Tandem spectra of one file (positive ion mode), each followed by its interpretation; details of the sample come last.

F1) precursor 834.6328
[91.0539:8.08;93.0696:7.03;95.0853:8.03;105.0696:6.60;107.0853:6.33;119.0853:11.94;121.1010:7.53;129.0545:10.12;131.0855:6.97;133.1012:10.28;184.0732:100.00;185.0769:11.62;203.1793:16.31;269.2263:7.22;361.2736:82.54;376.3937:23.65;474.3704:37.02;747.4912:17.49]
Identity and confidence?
The ion is C49H89NO7P+. Likely class: Glycerophospholipids. Estimated probability 0.93. tR 63.3 min.
Peak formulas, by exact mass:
91.0539: C7H7+
93.0696: C7H9+
95.0853: C7H11+
105.0696: C8H9+
107.0853: C8H11+
119.0853: C9H11+
121.1010: C9H13+
129.0545: C6H9O3+
131.0855: C10H11+
133.1012: C10H13+
184.0732: C5H15NO4P+
203.1793: C15H23+
269.2263: C20H29+
361.2736: C23H37O3+
376.3937: C26H50N+
474.3704: C26H53NO4P+

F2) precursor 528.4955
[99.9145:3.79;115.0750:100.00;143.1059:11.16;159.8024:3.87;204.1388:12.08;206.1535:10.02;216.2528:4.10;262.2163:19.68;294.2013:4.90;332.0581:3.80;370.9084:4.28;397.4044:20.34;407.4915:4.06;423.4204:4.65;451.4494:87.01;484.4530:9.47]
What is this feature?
Ion formula probably C32H66NO4+. Estimated probability 0.77. tR 63.5 min.
Peak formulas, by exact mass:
115.0750: C6H11O2+
143.1059: C8H15O2+
206.1535: C13H20NO+
262.2163: C17H28NO+
397.4044: C26H53O2+ loss of C6H13NO2
423.4204: C28H55O2+ loss of C4H11NO2
451.4494: C30H59O2+ loss of C2H7NO2

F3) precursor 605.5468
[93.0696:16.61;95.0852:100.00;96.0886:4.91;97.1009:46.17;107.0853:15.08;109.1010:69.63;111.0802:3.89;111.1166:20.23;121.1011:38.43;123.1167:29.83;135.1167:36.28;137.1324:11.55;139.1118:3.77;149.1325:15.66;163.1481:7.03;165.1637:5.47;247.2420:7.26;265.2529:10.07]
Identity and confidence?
Likely formula C39H74O5 ([M+H-H2O]+, ion C39H73O4+). Likely class: Glycerolipids. Estimated probability 0.94. tR 63.5 min.
Peak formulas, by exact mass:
93.0696: C7H9+
95.0852: C7H11+
97.1009: C7H13+
107.0853: C8H11+
109.1010: C8H13+
111.1166: C8H15+
121.1011: C9H13+
123.1167: C9H15+
135.1167: C10H15+
137.1324: C10H17+
149.1325: C11H17+
163.1481: C12H19+
165.1637: C12H21+
247.2420: C18H31+
265.2529: C18H33O+

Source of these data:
Organism or sample type: Homo sapiens
Mass spectrometer: LTQ Orbitrap Velos
Preparation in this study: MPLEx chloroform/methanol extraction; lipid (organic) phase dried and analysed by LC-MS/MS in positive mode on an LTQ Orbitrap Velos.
Time: 18 hours
Material: Calu-3 2B4 cells
Treatment: MERS-CoV delta35 mutant infection
Method: lipidomics, positive mode
Dataset: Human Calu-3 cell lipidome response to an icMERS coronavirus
